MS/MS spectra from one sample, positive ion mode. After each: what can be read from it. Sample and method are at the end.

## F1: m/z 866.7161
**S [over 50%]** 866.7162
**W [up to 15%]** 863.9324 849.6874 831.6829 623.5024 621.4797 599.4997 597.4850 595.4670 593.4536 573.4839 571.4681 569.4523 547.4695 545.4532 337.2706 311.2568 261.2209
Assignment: Precursor ion composition C55H96NO6+; no structure assigned. RT 9.7 min.
Assigned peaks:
  m/z 261.2209 C18H29O+
  m/z 311.2568 C19H35O3+
  m/z 597.4850 C39H65O4+
  m/z 621.4797 C40H63NO4+•
  m/z 623.5024 C41H67O4+
  m/z 831.6829 C55H91O5+ (H2O + NH3 lost)
  m/z 866.7162 C55H96NO6+ (precursor)

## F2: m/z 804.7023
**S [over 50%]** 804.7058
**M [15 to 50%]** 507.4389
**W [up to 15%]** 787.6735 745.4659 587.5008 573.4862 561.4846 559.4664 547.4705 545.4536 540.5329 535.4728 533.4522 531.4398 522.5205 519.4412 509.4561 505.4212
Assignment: Ion formula C50H94NO6+; adduct and structure open. Class: Glycerolipids. Confidence 0.98. RT 9.8 min.
Assigned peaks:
  m/z 507.4389 C32H59O4+
  m/z 509.4561 C32H61O4+
  m/z 519.4412 C33H59O4+
  m/z 522.5205 C38H66+•
  m/z 531.4398 C34H59O4+
  m/z 535.4728 C34H63O4+
  m/z 540.5329 C34H70NO3+
  m/z 547.4705 C35H63O4+
  m/z 573.4862 C37H65O4+
  m/z 587.5008 C38H67O4+
  m/z 804.7058 C50H94NO6+ (precursor)

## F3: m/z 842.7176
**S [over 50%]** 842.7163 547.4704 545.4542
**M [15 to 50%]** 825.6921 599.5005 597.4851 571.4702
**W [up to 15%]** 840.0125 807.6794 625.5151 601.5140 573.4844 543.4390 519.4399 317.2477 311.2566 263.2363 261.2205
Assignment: Formula only (level 4): ion C53H96NO6+; adduct uncertain. RT 9.8 min.
Assigned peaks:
  m/z 261.2205 C18H29O+
  m/z 543.4390 C35H59O4+
  m/z 545.4542 C35H61O4+
  m/z 547.4704 C35H63O4+
  m/z 571.4702 C37H63O4+
  m/z 597.4851 C39H65O4+
  m/z 842.7163 C53H96NO6+ (precursor)

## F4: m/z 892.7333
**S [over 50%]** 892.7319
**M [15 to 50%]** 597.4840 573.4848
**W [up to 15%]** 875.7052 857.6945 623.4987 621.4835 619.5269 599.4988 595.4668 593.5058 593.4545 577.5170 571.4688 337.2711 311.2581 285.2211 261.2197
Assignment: Formula only (level 4): ion C57H98NO6+; adduct uncertain. RT 9.8 min.
Assigned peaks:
  m/z 285.2211 C20H29O+
  m/z 311.2581 C19H35O3+
  m/z 577.5170 C37H69O4+
  m/z 593.4545 C39H61O4+
  m/z 619.5269 C39H71O5+
  m/z 892.7319 C57H98NO6+ (precursor)

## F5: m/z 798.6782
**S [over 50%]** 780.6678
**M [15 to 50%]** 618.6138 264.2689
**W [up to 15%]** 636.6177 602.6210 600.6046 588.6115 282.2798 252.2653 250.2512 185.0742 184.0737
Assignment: C47H92NO8+; most likely C47H91NO8 as [M+H]+. No structure assigned. Class: Sphingolipids. Confidence 1.00. RT 8.2 min.
Assigned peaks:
  m/z 184.0737 C9H12O4+•
  m/z 264.2689 C18H34N+
  m/z 618.6138 C45H78+•
  m/z 780.6678 C47H90NO7+ (H2O lost)

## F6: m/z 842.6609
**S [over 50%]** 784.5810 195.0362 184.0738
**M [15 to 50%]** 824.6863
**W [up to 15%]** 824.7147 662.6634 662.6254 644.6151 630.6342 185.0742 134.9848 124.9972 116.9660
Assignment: PC 40:2, C48H92NO8P, [M+H]+; phosphatidylcholine by its class-specific fragments. RT 8.5 min.
Assigned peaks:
  m/z 134.9848 C3H4O4P+
  m/z 184.0738 C5H15NO4P+
  m/z 662.6634 C47H84N+

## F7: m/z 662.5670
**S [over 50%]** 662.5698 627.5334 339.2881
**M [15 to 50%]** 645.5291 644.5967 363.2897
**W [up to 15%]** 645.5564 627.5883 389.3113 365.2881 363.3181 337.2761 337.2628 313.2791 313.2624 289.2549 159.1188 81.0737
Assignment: Head-group and chain ions give diacylglycerol: DG 18:1_20:3, C41H72O5, [M+NH4]+. RT 8.0 min.
Assigned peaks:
  m/z 289.2549 C20H33O+
  m/z 337.2761 C21H37O3+
  m/z 339.2881 C21H39O3+
  m/z 363.2897 C23H39O3+
  m/z 627.5334 C41H71O4+ (H2O + NH3 lost)
  m/z 662.5698 C41H76NO5+ (precursor)

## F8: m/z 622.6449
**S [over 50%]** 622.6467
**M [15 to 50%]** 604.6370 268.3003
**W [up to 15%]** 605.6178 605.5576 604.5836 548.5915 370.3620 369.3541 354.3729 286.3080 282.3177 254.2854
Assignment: C41H84NO2+; most likely C41H83NO2 as [M+H]+. No structure assigned. Class: Fatty Acyls. Confidence 0.98. RT 9.2 min.
Candidates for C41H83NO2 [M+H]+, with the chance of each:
  19% CCCCCCCCCCCCCCCCCCCCCCC(=O)NC(C)C(O)CCCCCCCCCCCCCCC (in silico)
  81% none of these
Assigned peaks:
  m/z 254.2854 C17H36N+
  m/z 268.3003 C18H38N+
  m/z 354.3729 C23H48NO+
  m/z 604.6370 C41H82NO+ (H2O lost)
  m/z 622.6467 C41H84NO2+ (precursor)

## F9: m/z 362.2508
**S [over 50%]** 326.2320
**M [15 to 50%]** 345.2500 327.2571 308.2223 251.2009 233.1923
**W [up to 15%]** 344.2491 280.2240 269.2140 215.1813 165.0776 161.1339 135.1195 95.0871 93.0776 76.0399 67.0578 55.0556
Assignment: C18H36NO6+; most likely C18H35NO6 as [M+H]+. No structure assigned. Class: Carboxylic acids and derivatives. Confidence 0.95. RT 9.6 min.
Candidates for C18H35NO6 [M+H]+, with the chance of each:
  19% O=C(O)CNC(=O)CCCCCCCC(O)C(O)CCCCCCO (in silico)
  81% none of these
Assigned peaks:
  m/z 76.0399 C2H6NO2+
  m/z 161.1339 C12H17+
  m/z 215.1813 C16H23+
  m/z 233.1923 C16H25O+
  m/z 251.2009 C16H27O2+
  m/z 308.2223 C18H30NO3+ (3 H2O lost)
  m/z 326.2320 C18H32NO4+ (2 H2O lost)

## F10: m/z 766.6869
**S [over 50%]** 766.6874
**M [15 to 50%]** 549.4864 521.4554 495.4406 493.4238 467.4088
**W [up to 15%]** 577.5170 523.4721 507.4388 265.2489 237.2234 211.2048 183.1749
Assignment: [M+NH4]+ of TG 44:1, C47H88O6 (rule-based lipid annotation). Sum composition; the individual chains are not resolved. RT 9.8 min.
Assigned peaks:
  m/z 467.4088 C29H55O4+
  m/z 493.4238 C31H57O4+
  m/z 495.4406 C31H59O4+
  m/z 521.4554 C33H61O4+
  m/z 523.4721 C33H63O4+
  m/z 549.4864 C35H65O4+
  m/z 577.5170 C37H69O4+
  m/z 766.6874 C47H92NO6+ (precursor)

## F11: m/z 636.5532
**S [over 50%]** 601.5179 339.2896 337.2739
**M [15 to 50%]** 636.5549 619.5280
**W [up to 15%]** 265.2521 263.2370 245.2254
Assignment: Fragments are those of a diacylglycerol. Mass fits DG 18:1_18:2, C39H70O5, as [M+NH4]+. Double-bond positions are not determined. RT 7.7 min.
Assigned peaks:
  m/z 337.2739 C21H37O3+
  m/z 339.2896 C21H39O3+
  m/z 601.5179 C39H69O4+ (H2O + NH3 lost)
  m/z 619.5280 C39H71O5+ (NH3 lost)
  m/z 636.5549 C39H74NO5+ (precursor)

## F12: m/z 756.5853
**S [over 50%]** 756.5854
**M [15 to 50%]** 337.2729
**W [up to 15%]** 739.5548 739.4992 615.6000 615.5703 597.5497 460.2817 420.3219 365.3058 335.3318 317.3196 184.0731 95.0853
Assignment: Formula only (level 4): ion C43H83NO7P+; adduct uncertain. RT 8.0 min.
Assigned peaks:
  m/z 184.0731 C5H15NO4P+
  m/z 335.3318 C23H43O+
  m/z 337.2729 C21H37O3+
  m/z 420.3219 C22H47NO4P+
  m/z 460.2817 C23H43NO6P+
  m/z 615.5703 C41H75O3+
  m/z 756.5854 C43H83NO7P+ (precursor)

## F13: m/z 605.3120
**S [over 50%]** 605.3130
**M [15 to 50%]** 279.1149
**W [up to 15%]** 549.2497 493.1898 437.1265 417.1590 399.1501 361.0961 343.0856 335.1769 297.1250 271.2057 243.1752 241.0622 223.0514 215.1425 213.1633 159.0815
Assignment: Putatively Bis (2,4-di-tert-butylphenyl) pentaerythritol diphosphite (C33H50O6P2, [M+H]+): CC(C)(C)c1cc(C(C)(C)C)ccc1OP1OCC2(COP(Oc3ccc(C(C)(C)C)cc3C(C)(C)C)OC2)CO1. RT 7.5 min.
Assigned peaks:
  m/z 159.0815 C11H11O+
  m/z 213.1633 C16H21+
  m/z 215.1425 C15H19O+
  m/z 243.1752 C17H23O+
  m/z 271.2057 C19H27O+
  m/z 605.3130 C33H51O6P2+ (precursor)

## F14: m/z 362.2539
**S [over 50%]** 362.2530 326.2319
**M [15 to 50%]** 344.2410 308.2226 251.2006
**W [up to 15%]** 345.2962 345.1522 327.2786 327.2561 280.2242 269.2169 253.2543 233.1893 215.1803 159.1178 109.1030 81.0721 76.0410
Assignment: C18H36NO6+; most likely C18H35NO6 as [M+H]+. No structure assigned. Confidence 0.96. RT 8.8 min.
Candidates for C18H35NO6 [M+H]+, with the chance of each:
  19% O=C(O)CNC(=O)CCCCCCCC(O)C(O)CCCCCCO (in silico)
  81% none of these
Assigned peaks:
  m/z 159.1178 C12H15+
  m/z 215.1803 C16H23+
  m/z 233.1893 C16H25O+
  m/z 251.2006 C16H27O2+
  m/z 253.2543 C17H33O+
  m/z 308.2226 C18H30NO3+ (3 H2O lost)
  m/z 326.2319 C18H32NO4+ (2 H2O lost)
  m/z 362.2530 C18H36NO6+ (precursor)

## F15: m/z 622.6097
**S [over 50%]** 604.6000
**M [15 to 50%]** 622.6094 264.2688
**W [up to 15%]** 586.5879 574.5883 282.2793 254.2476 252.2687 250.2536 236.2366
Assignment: ceramide; Cer 40:1;O2; C40H79NO3; [M+H]+. RT 8.5 min.
Assigned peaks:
  m/z 236.2366 C16H30N+
  m/z 264.2688 C18H34N+
  m/z 282.2793 C18H36NO+
  m/z 604.6000 C40H78NO2+ (H2O lost)
  m/z 622.6094 C40H80NO3+ (precursor)

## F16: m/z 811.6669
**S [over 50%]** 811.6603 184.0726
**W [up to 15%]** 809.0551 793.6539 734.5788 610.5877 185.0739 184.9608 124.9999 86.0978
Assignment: sphingomyelin; SM 42:3;O2; C47H91N2O6P; [M+H]+. Only the total of carbons and double bonds is known. RT 7.4 min.
Assigned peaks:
  m/z 124.9999 C2H6O4P+
  m/z 184.0726 C5H15NO4P+

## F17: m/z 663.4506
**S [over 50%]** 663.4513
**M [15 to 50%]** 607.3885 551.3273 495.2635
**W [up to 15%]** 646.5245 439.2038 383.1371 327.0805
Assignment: Tris(2,4-di-tert-butylphenyl)phosphate, C42H63O4P, [M+H]+, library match (level 2). SMILES CC(C)(C)c1ccc(OP(=O)(Oc2ccc(C(C)(C)C)cc2C(C)(C)C)Oc2ccc(C(C)(C)C)cc2C(C)(C)C)c(C(C)(C)C)c1. (Organic phosphoric acids and derivatives). RT 7.7 min.
Assigned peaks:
  m/z 439.2038 C26H32O4P+
  m/z 551.3273 C34H48O4P+
  m/z 607.3885 C38H56O4P+ (C4H8 lost)
  m/z 663.4513 C42H64O4P+ (precursor)

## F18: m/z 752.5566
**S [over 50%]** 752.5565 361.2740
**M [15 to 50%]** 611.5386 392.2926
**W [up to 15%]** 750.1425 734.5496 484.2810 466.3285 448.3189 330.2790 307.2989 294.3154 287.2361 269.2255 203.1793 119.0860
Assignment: [M+H]+ of PE O-38:5, C43H78NO7P. Confidence 0.99. RT 7.4 min.
Assigned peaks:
  m/z 294.3154 C20H40N+
  m/z 307.2989 C21H39O+
  m/z 361.2740 C23H37O3+
  m/z 392.2926 C20H43NO4P+
  m/z 484.2810 C25H43NO6P+
  m/z 611.5386 C41H71O3+
  m/z 734.5496 C43H77NO6P+ (H2O lost)
  m/z 752.5565 C43H79NO7P+ (precursor)

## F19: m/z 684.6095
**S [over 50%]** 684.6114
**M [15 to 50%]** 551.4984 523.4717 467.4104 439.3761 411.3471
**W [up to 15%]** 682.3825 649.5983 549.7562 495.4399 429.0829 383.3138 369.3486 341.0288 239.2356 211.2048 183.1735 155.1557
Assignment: Lipid: TG 38:0 (C41H78O6, [M+NH4]+). RT 9.2 min.
Assigned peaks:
  m/z 383.3138 C23H43O4+
  m/z 411.3471 C25H47O4+
  m/z 467.4104 C29H55O4+
  m/z 495.4399 C31H59O4+
  m/z 523.4717 C33H63O4+
  m/z 684.6114 C41H82NO6+ (precursor)

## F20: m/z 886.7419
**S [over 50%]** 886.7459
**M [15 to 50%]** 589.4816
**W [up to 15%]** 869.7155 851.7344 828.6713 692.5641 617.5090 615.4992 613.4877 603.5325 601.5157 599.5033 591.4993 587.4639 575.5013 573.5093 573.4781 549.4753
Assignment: Tentative composition C55H100NO7+. RT 9.2 min.
Assigned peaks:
  m/z 575.5013 C37H67O4+
  m/z 589.4816 C37H65O5+
  m/z 591.4993 C37H67O5+
  m/z 599.5033 C39H67O4+
  m/z 613.4877 C39H65O5+
  m/z 615.4992 C39H67O5+
  m/z 828.6713 C51H90NO7+ (C4H10 lost)
  m/z 886.7459 C55H100NO7+ (precursor)

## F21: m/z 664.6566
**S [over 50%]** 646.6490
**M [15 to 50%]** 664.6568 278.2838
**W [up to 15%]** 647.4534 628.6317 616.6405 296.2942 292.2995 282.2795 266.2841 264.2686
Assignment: C43H86NO3+; most likely C43H85NO3 as [M+H]+. No structure assigned. Class: Sphingolipids. Confidence 0.99. RT 9.1 min.
Assigned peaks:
  m/z 264.2686 C18H34N+
  m/z 278.2838 C19H36N+
  m/z 646.6490 C43H84NO2+ (H2O lost)
  m/z 664.6568 C43H86NO3+ (precursor)

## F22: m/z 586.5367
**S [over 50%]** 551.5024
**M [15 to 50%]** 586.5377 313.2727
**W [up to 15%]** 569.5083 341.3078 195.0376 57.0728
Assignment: Fragments are those of a diacylglycerol. Mass fits DG 16:0_16:0, C35H68O5, as [M+NH4]+. RT 8.0 min.
Assigned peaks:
  m/z 313.2727 C19H37O3+
  m/z 551.5024 C35H67O4+ (H2O + NH3 lost)
  m/z 586.5377 C35H72NO5+ (precursor)

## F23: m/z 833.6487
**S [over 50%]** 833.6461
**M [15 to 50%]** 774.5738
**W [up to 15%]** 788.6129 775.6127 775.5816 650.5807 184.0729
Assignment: [M+Na]+ of SM 42:3;O2, C47H91N2O6P. Confidence 0.96. RT 7.5 min.
Assigned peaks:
  m/z 774.5738 C44H82NNaO6P+ (C3H9N lost)
  m/z 833.6461 C47H91N2NaO6P+ (precursor)

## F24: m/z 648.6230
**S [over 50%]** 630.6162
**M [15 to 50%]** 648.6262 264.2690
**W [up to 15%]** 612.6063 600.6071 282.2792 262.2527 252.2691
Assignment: Fragments are those of a ceramide. Mass fits Cer 18:1;O2/24:1, C42H81NO3, as [M+H]+. RT 8.6 min.
Assigned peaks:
  m/z 262.2527 C18H32N+
  m/z 264.2690 C18H34N+
  m/z 282.2792 C18H36NO+
  m/z 612.6063 C42H78NO+ (2 H2O lost)
  m/z 630.6162 C42H80NO2+ (H2O lost)
  m/z 648.6262 C42H82NO3+ (precursor)

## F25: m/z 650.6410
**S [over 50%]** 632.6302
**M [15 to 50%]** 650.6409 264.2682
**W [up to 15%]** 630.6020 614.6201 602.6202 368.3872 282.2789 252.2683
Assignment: [M+H]+ of Cer 18:1;O2/24:0, C42H83NO3 (rule-based lipid annotation). RT 8.9 min.
Assigned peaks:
  m/z 252.2683 C17H34N+
  m/z 264.2682 C18H34N+
  m/z 282.2789 C18H36NO+
  m/z 650.6409 C42H84NO3+ (precursor)

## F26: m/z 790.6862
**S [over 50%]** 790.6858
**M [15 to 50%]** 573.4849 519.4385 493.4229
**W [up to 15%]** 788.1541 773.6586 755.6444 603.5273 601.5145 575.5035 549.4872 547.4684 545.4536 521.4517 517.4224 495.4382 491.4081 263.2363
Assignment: Lipid: TG 46:3 (C49H88O6, [M+NH4]+). RT 9.7 min.
Assigned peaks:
  m/z 491.4081 C31H55O4+
  m/z 493.4229 C31H57O4+
  m/z 519.4385 C33H59O4+
  m/z 575.5035 C37H67O4+
  m/z 790.6858 C49H92NO6+ (precursor)

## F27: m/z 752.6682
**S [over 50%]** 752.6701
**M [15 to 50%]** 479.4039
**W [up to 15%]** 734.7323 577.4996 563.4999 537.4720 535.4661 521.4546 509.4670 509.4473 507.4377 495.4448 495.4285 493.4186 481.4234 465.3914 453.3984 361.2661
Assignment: Level 4: C46H90NO6+. RT 9.7 min.
Assigned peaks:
  m/z 453.3984 C28H53O4+
  m/z 481.4234 C30H57O4+
  m/z 495.4448 C31H59O4+
  m/z 521.4546 C33H61O4+
  m/z 752.6701 C46H90NO6+ (precursor)

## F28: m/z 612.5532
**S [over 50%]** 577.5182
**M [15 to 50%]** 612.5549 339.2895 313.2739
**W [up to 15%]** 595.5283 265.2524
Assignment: Fragments are those of a diacylglycerol. Mass fits DG 16:0_18:1, C37H70O5, as [M+NH4]+. Double-bond positions are not determined. RT 8.0 min.
Assigned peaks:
  m/z 313.2739 C19H37O3+
  m/z 339.2895 C21H39O3+
  m/z 577.5182 C37H69O4+ (H2O + NH3 lost)
  m/z 595.5283 C37H71O5+ (NH3 lost)
  m/z 612.5549 C37H74NO5+ (precursor)

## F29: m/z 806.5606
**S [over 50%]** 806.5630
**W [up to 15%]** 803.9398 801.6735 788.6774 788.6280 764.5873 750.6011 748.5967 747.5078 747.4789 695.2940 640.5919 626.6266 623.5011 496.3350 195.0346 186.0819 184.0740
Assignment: Level 3: PC 38:6 | C46H80NO8P | [M+H]+. RT 8.3 min.
Assigned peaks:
  m/z 184.0740 C5H15NO4P+
  m/z 626.6266 C43H80NO+
  m/z 806.5630 C46H81NO8P+ (precursor)

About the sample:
Species: Homo sapiens
Treatment: before aromatase inhibitor therapy
Method: positive mode
Material: serum
Time: baseline
Clinical group: stopped therapy within 6 months due to arthralgia
Project: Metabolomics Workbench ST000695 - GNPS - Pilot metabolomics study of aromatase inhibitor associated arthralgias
